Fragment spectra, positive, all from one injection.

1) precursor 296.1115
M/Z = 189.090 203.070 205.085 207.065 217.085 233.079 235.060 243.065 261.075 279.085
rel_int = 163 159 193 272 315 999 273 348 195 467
ann = [C12H13O2+] [C12H11O3+ (C2H7NO3 lost)] [C12H13O3+ (C2H5NO3 lost)] [C11H11O4+ (C3H7NO2 lost)] [C13H13O3+ (CH5NO3 lost)] [C13H13O4+ (CH5NO2 lost)] [C12H11O5+ (C2H7NO lost)] [C14H11O4+ (2 H2O + NH3 lost)] [C14H13O5+ (H2O + NH3 lost)] [C14H15O6+ (NH3 lost)]
ID: C14H18NO6+; most likely C14H14O6 as [M+NH4]+. No structure assigned. tR 3.3 min.

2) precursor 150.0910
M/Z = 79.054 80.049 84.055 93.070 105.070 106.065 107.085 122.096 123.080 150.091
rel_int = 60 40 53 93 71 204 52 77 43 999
ann = [C6H7+ (C3H5NO lost)] [C5H6N+ (C4H6O lost)] - [C7H9+ (C2H3NO lost)] [C8H9+ (CH3NO lost)] [C7H8N+ (C2H4O lost)] [C8H11+ (HNCO lost)] [C8H12N+ (CO lost)] [C8H11O+ (HCN lost)] [C9H12NO+ (precursor)]
ID: The ion is C9H12NO+. tR 2.8 min.

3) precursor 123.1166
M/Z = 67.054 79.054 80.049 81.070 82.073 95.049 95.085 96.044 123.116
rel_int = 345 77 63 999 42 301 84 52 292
ann = [C5H7+ (C4H8 lost)] [C6H7+ (C3H8 lost)] - [C6H9+ (C3H6 lost)] - - [C7H11+ (C2H4 lost)] - [C9H15+ (precursor)]
ID: The ion is C9H15+. tR 2.7 min.

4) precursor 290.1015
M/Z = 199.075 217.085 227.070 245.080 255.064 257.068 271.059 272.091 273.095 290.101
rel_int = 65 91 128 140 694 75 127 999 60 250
ann = [C13H11O2+ (C2H5NO3 lost)] [C13H13O3+ (C2H3NO2 lost)] [C14H11O3+ (CH5NO2 lost)] [C14H13O4+ (CH3NO lost)] [C15H11O4+ (H2O + NH3 lost)] - - [C15H14NO4+ (H2O lost)] - [C15H16NO5+ (precursor)]
ID: The ion is C15H16NO5+. tR 3.2 min.

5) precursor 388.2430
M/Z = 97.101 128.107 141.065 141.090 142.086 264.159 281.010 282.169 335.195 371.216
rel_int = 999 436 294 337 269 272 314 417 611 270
ann = [C7H13+] [C7H14NO+] [C6H9N2O2+] [C8H13O2+] [C7H12NO2+] [C15H22NO3+] - [C15H24NO4+] [C18H27N2O4+ (2 H2O + NH3 lost)] [C18H31N2O6+ (NH3 lost)]
ID: C18H34N3O6+; most likely C18H30N2O6 as [M+NH4]+. No structure assigned. tR 3.2 min.

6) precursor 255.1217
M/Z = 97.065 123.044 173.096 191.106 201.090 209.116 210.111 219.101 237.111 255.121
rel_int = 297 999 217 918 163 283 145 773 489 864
ann = [C6H9O+] [C7H7O2+] [C12H13O+ (CH6O4 lost)] [C12H15O2+ (CH2O2 + H2O lost)] [C13H13O2+ (3 H2O lost)] [C12H17O3+ (CH2O2 lost)] - [C13H15O3+ (2 H2O lost)] [C13H17O4+ (H2O lost)] [C13H19O5+ (precursor)]
ID: C13H19O5+; most likely C13H18O5 as [M+H]+. No structure assigned. tR 3.0 min.

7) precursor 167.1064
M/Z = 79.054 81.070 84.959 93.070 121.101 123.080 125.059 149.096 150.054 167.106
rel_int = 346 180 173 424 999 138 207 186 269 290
ann = [C6H7+ (C4H8O2 lost)] [C6H9+ (C4H6O2 lost)] - [C7H9+ (C3H6O2 lost)] [C9H13+ (CH2O2 lost)] [C8H11O+ (C2H4O lost)] [C7H9O2+ (C3H6 lost)] [C10H13O+ (H2O lost)] - [C10H15O2+ (precursor)]
ID: The ion is C10H15O2+. tR 3.2 min.

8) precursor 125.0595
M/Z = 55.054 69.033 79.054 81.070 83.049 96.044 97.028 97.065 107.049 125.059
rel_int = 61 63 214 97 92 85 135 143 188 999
ann = [C4H7+ (C3H2O2 lost)] [C4H5O+ (C3H4O lost)] [C6H7+ (CH2O2 lost)] [C6H9+ (CO2 lost)] [C5H7O+ (C2H2O lost)] - [C5H5O2+ (C2H4 lost)] [C6H9O+ (CO lost)] [C7H7O+ (H2O lost)] [C7H9O2+ (precursor)]
ID: The ion is C7H9O2+. tR 2.9 min.

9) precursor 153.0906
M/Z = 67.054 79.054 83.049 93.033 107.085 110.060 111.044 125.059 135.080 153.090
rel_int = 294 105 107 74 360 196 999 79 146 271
ann = [C5H7+ (C4H6O2 lost)] [C6H7+ (C3H6O2 lost)] [C5H7O+ (C4H6O lost)] [C6H5O+ (C3H8O lost)] [C8H11+ (CH2O2 lost)] - [C6H7O2+ (C3H6 lost)] [C7H9O2+ (C2H4 lost)] [C9H11O+ (H2O lost)] [C9H13O2+ (precursor)]
ID: The ion is C9H13O2+. tR 3.0 min.

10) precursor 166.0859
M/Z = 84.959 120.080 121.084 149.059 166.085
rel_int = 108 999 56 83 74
ann = - [C8H10N+ (CH2O2 lost)] - [C9H9O2+ (NH3 lost)] [C9H12NO2+ (precursor)]
ID: The ion is C9H12NO2+. Likely class: Carboxylic acids and derivatives. tR 2.9 min.

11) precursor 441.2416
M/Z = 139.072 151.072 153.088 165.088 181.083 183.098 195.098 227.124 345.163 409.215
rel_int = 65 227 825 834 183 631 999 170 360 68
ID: No annotation. tR 3.0 min.

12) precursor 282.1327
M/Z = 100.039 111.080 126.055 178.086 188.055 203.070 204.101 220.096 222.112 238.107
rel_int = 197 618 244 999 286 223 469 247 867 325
ann = [C4H6NO2+] [C7H11O+] [C6H8NO2+] [C10H12NO2+] [C7H10NO5+ (C7H10 lost)] [C12H11O3+ (C2H9NO2 lost)] [C12H14NO2+ (C2H6O3 lost)] [C12H14NO3+ (C2H6O2 lost)] [C12H16NO3+ (C2H4O2 lost)] [C12H16NO4+ (C2H4O lost)]
ID: C14H20NO5+; most likely C14H19NO5 as [M+H]+. No structure assigned. tR 3.2 min.

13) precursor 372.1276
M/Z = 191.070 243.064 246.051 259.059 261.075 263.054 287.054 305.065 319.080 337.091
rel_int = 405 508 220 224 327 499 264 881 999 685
ann = [C11H11O3+] [C14H11O4+] [C13H10O5+•] [C14H11O5+] [C14H13O5+] [C13H11O6+] [C15H11O6+ (CH11NO3 lost)] [C15H13O7+ (CH9NO2 lost)] [C16H15O7+ (2 H2O + NH3 lost)] [C16H17O8+ (H2O + NH3 lost)]
ID: C16H22NO9+; most likely C16H18O9 as [M+NH4]+. No structure assigned. tR 2.9 min.

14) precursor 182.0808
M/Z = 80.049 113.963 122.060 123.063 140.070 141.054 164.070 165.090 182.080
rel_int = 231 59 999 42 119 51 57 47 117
ann = [C5H6N+] - [C7H8NO+ (C2H4O2 lost)] - [C7H10NO2+ (C2H2O lost)] [C7H9O3+ (C2H3N lost)] [C9H10NO2+ (H2O lost)] - [C9H12NO3+ (precursor)]
ID: C9H12NO3+; most likely C9H11NO3 as [M+H]+. No structure assigned. tR 3.1 min.

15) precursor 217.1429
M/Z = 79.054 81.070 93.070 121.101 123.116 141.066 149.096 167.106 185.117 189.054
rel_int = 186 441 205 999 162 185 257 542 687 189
ann = [C6H7+] [C6H9+] [C7H9+] [C9H13+ (C2H8O4 lost)] [C9H15+ (C2H6O4 lost)] - [C10H13O+ (CH8O3 lost)] [C10H15O2+ (CH6O2 lost)] [C10H17O3+ (CH4O lost)] -
ID: C11H21O4+; most likely C11H20O4 as [M+H]+. No structure assigned. tR 2.7 min.

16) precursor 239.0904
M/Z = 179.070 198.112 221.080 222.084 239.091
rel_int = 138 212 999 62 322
ann = [C10H11O3+ (C2H4O2 lost)] - [C12H13O4+ (H2O lost)] - [C12H15O5+ (precursor)]
ID: C12H15O5+; most likely C12H14O5 as [M+H]+. No structure assigned. tR 3.1 min.

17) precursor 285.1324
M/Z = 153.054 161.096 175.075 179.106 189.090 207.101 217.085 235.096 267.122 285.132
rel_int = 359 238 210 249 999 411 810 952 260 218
ann = [C8H9O3+] [C11H13O+] [C11H11O2+] [C11H15O2+] [C12H13O2+ (C2H8O4 lost)] [C12H15O3+ (C2H6O3 lost)] [C13H13O3+ (CH8O3 lost)] [C13H15O4+ (CH6O2 lost)] [C14H19O5+ (H2O lost)] [C14H21O6+ (precursor)]
ID: The ion is C14H21O6+. tR 3.1 min.

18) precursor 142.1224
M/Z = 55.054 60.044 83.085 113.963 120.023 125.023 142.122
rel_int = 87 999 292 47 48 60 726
ann = [C4H7+ (C4H9NO lost)] [C2H6NO+ (C6H10 lost)] [C6H11+ (C2H5NO lost)] - - - [C8H16NO+ (precursor)]
ID: C8H16NO+; most likely C8H15NO as [M+H]+. No structure assigned. tR 2.9 min.
Possible structures for C8H15NO [M+H]+ (probability): N-Cyclohexylacetamide, CC(=O)NC1CCCCC1 (0.47); none of these (0.53)

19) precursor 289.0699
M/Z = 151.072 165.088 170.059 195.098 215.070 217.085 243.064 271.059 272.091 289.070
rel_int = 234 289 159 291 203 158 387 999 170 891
ann = - - - - [C13H11O3+ (C2H2O3 lost)] [C13H13O3+ (C2O3 lost)] [C14H11O4+ (CH2O2 lost)] [C15H11O5+ (H2O lost)] - [C15H13O6+ (precursor)]
ID: C15H13O6+; most likely C15H12O6 as [M+H]+. No structure assigned. tR 3.2 min.
Possible structures for C15H12O6 [M+H]+ (probability): Dehydroaltenusin, COc1cc(O)c2c(c1)C1=CC(=O)C(O)=CC1(C)OC2=O (0.12); COc1cc(O)c2c(c1)C1(C=C(O)C(=O)C=C1C)OC2=O (0.05); Alterlactone, COc1cc(O)c2c(c1)-c1cc(O)c(O)cc1COC2=O (0.04); none of these (0.79)

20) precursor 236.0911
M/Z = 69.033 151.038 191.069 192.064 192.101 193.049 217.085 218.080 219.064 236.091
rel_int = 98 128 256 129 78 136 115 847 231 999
ann = [C4H5O+] [C8H7O3+ (C4H7NO lost)] [C11H11O3+ (CH3NO lost)] [C10H10NO3+ (C2H4O lost)] [C11H14NO2+ (CO2 lost)] [C10H9O4+ (C2H5N lost)] - [C12H12NO3+ (H2O lost)] [C12H11O4+ (NH3 lost)] [C12H14NO4+ (precursor)]
ID: The ion is C12H14NO4+. tR 2.8 min.

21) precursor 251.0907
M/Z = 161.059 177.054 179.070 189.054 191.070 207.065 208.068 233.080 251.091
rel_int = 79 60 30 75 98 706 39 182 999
ann = [C10H9O2+ (C3H6O3 lost)] [C10H9O3+ (C3H6O2 lost)] [C10H11O3+ (C3H4O2 lost)] [C11H9O3+ (C2H6O2 lost)] [C11H11O3+ (C2H4O2 lost)] [C11H11O4+ (C2H4O lost)] - [C13H13O4+ (H2O lost)] [C13H15O5+ (precursor)]
ID: C13H15O5+; most likely C13H14O5 as [M+H]+. No structure assigned. tR 2.9 min.

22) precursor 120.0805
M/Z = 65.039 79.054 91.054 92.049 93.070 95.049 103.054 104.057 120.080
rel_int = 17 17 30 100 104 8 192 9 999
ann = [C5H5+ (C3H5N lost)] [C6H7+ (C2H3N lost)] [C7H7+ (CH3N lost)] [C6H6N+ (C2H4 lost)] [C7H9+ (HCN lost)] - [C8H7+ (NH3 lost)] - [C8H10N+ (precursor)]
ID: The ion is C8H10N+. Possibly formed in the source. tR 2.8 min.

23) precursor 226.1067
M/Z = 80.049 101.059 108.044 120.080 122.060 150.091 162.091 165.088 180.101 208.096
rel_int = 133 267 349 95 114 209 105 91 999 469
ann = [C5H6N+] [C5H9O2+] [C6H6NO+] [C8H10N+] [C7H8NO+] [C9H12NO+ (C2H4O3 lost)] [C10H12NO+ (CH2O2 + H2O lost)] - [C10H14NO2+ (CH2O2 lost)] [C11H14NO3+ (H2O lost)]
ID: C11H16NO4+; most likely C11H15NO4 as [M+H]+. No structure assigned. tR 2.7 min.
Possible structures for C11H15NO4 [M+H]+ (probability): 5-[2-formyl-5-(hydroxymethyl)pyrrol-1-yl]pentanoic acid, O=Cc1ccc(CO)n1CCCCC(=O)O (in silico) (0.11); none of these (0.89)

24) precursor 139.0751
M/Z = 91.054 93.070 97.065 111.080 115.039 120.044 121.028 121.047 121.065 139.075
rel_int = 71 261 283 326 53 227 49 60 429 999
ann = [C7H7+ (CH4O2 lost)] [C7H9+ (CH2O2 lost)] [C6H9O+ (C2H2O lost)] [C7H11O+ (CO lost)] - - - - [C8H9O+ (H2O lost)] [C8H11O2+ (precursor)]
ID: The ion is C8H11O2+. tR 3.3 min.

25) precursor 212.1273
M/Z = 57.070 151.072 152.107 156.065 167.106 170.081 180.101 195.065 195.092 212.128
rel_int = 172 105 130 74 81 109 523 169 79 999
ann = [C4H9+] - [C9H14NO+ (C2H4O2 lost)] [C7H10NO3+ (C4H8 lost)] [C10H15O2+ (CH3NO lost)] [C8H12NO3+ (C3H6 lost)] [C10H14NO2+ (CH4O lost)] - - [C11H18NO3+ (precursor)]
ID: C11H18NO3+; most likely C11H17NO3 as [M+H]+. No structure assigned. tR 2.9 min.

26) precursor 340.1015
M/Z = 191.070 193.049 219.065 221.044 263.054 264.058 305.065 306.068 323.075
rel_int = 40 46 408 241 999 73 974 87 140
ann = [C11H11O3+] [C10H9O4+] [C12H11O4+] [C11H9O5+] [C13H11O6+ (C2H7NO2 lost)] - [C15H13O7+ (H2O + NH3 lost)] - [C15H15O8+ (NH3 lost)]
ID: The ion is C15H18NO8+. tR 3.0 min.

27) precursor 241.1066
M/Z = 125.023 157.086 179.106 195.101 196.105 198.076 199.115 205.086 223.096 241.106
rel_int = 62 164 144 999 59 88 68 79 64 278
ann = [C6H5O3+] [C8H13O3+ (C4H4O2 lost)] [C11H15O2+ (CH2O3 lost)] [C11H15O3+ (CH2O2 lost)] - - - [C12H13O3+ (2 H2O lost)] [C12H15O4+ (H2O lost)] [C12H17O5+ (precursor)]
ID: C12H17O5+; most likely C12H16O5 as [M+H]+. No structure assigned. tR 3.3 min.

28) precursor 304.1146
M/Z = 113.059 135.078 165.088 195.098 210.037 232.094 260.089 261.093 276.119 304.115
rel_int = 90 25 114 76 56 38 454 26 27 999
ann = [C6H9O2+] [C7H12NaO+] [C8H14NaO2+] [C9H16NaO3+] [C7H9NNaO5+ (C7H10 lost)] [C11H15NNaO3+ (C3H4O2 lost)] [C12H15NNaO4+ (C2H4O lost)] - [C13H19NNaO4+ (CO lost)] [C14H19NNaO5+ (precursor)]
ID: C14H19NNaO5+; most likely C14H19NO5 as [M+Na]+. No structure assigned. tR 3.2 min.

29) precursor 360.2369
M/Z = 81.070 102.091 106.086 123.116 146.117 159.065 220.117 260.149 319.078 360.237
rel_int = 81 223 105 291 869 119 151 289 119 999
ann = [C6H9+] [C5H12NO+] [C4H12NO2+] [C9H15+] [C7H16NO2+] [C7H11O4+] [C9H18NO5+] [C12H22NO5+] - [C18H34NO6+ (precursor)]
ID: C18H34NO6+; most likely C18H33NO6 as [M+H]+. No structure assigned. tR 2.6 min.
Possible structures for C18H33NO6 [M+H]+ (probability): COC(=O)CCC(=O)OC1CC(C)(C)N(OCC(C)(C)O)C(C)(C)C1 (0.04); CC(C)(O)CON1C(C)(C)CC(OC(=O)CCCC(=O)O)CC1(C)C (0.03); CC1(C)CC(O)CC(C)(C)N1CCOCCOC(=O)CCCC(=O)O (in silico) (0.03); none of these (0.90)

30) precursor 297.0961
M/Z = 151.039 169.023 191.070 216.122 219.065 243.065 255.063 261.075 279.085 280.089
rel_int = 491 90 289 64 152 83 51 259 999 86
ann = [C8H7O3+] - [C11H11O3+] - [C12H11O4+ (C2H6O3 lost)] [C14H11O4+ (3 H2O lost)] - [C14H13O5+ (2 H2O lost)] [C14H15O6+ (H2O lost)] -
ID: C14H17O7+; most likely C14H16O7 as [M+H]+. No structure assigned. tR 2.8 min.
Possible structures for C14H16O7 [M+H]+ (probability): Cc1cc(O)cc2c1C(=O)CC(O)(CC(O)CC(=O)O)O2 (in silico) (0.10); CC(=O)Oc1cc(O)c(C)cc1C(=O)CC(O)CC(=O)O (0.09); none of these (0.81)

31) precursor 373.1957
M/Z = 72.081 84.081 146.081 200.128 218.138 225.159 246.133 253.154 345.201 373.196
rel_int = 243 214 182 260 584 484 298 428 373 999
ann = [C4H10N+] [C5H10N+] [C6H12NO3+] [C10H18NO3+] [C10H20NO4+] [C12H21N2O2+] [C11H20NO5+] [C13H21N2O3+] [C16H29N2O6+ (CO lost)] [C17H29N2O7+ (precursor)]
ID: C17H29N2O7+; most likely C17H28N2O7 as [M+H]+. No structure assigned. tR 3.1 min.

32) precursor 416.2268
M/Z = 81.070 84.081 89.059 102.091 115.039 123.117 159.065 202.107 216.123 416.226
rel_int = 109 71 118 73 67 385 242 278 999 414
ann = [C6H9+] [C5H10N+] [C4H9O2+] [C5H12NO+] [C5H7O3+] [C9H15+] [C7H11O4+] [C9H16NO4+] [C10H18NO4+] [C20H34NO8+ (precursor)]
ID: C20H34NO8+; most likely C20H33NO8 as [M+H]+. No structure assigned. tR 2.9 min.

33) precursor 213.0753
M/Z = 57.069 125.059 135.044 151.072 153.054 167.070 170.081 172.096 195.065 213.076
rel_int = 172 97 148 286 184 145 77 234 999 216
ann = [C4H9+] [C7H9O2+ (C3H4O3 lost)] [C8H7O2+ (C2H6O3 lost)] - [C8H9O3+ (C2H4O2 lost)] [C9H11O3+ (CH2O2 lost)] - - [C10H11O4+ (H2O lost)] [C10H13O5+ (precursor)]
ID: C10H13O5+; most likely C10H12O5 as [M+H]+. No structure assigned. tR 2.8 min.

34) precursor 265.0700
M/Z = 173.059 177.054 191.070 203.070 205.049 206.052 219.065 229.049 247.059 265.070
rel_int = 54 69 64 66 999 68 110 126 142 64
ann = [C11H9O2+ (C2H4O4 lost)] [C10H9O3+ (C3H4O3 lost)] [C11H11O3+ (C2H2O3 lost)] [C12H11O3+ (CH2O3 lost)] [C11H9O4+ (C2H4O2 lost)] - [C12H11O4+ (CH2O2 lost)] [C13H9O4+ (2 H2O lost)] [C13H11O5+ (H2O lost)] [C13H13O6+ (precursor)]
ID: The ion is C13H13O6+. tR 2.6 min.

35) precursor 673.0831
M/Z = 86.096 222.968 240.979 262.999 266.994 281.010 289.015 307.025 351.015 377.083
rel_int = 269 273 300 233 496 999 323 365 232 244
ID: Unknown. tR 2.9 min.

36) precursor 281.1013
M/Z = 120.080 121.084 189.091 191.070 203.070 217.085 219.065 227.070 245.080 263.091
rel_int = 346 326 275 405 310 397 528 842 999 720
ann = - - [C12H13O2+ (C2H4O4 lost)] [C11H11O3+ (C3H6O3 lost)] [C12H11O3+ (C2H6O3 lost)] [C13H13O3+ (CH2O2 + H2O lost)] [C12H11O4+ (C2H6O2 lost)] [C14H11O3+ (3 H2O lost)] [C14H13O4+ (2 H2O lost)] [C14H15O5+ (H2O lost)]
ID: C14H17O6+ fits the precursor and fragments; [M+H]+ of C14H16O6. Structure not assigned. tR 3.0 min.

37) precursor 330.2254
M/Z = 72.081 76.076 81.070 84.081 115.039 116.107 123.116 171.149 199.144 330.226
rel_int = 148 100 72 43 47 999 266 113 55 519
ann = [C4H10N+] [C3H10NO+] [C6H9+] [C5H10N+] [C5H7O3+] [C6H14NO+] [C9H15+] - - [C17H32NO5+ (precursor)]
ID: C17H32NO5+; most likely C17H31NO5 as [M+H]+. No structure assigned. Likely class: Fatty Acyls. tR 2.8 min.
Possible structures for C17H31NO5 [M+H]+ (probability): COCCN1C(C)(C)CC(OC(=O)CCCC(=O)O)CC1(C)C (in silico) (0.09); COCCN1C(C)(C)CC(OC(=O)CCC(=O)OC)CC1(C)C (in silico) (0.06); none of these (0.85)

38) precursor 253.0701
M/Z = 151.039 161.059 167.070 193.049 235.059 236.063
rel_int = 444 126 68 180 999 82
ann = [C8H7O3+] [C10H9O2+ (C2H4O4 lost)] [C9H11O3+ (C3H2O3 lost)] [C10H9O4+ (C2H4O2 lost)] [C12H11O5+ (H2O lost)] -
ID: C12H13O6+; most likely C12H12O6 as [M+H]+. No structure assigned. tR 2.8 min.
Possible structures for C12H12O6 [M+H]+ (probability): Cc1cc(O)cc2c1C(=O)CC(O)(CC(=O)O)O2 (in silico) (0.10); 5-(2,4-dihydroxy-6-methylphenyl)-3,5-dioxopentanoic acid, Cc1cc(O)cc(O)c1C(=O)CC(=O)CC(=O)O (0.06); CC1(O)CC(=O)c2c(CC(=O)O)cc(O)cc2O1 (in silico) (0.06); none of these (0.78)

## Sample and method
Species: Alternaria
Acquired on: Q Exactive
Method: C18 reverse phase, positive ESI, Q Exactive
Time: 3 weeks
Extract: ethyl acetate
Material: fungal culture extract
Project: Chemical and Genetic Fungal Diversity
MassIVE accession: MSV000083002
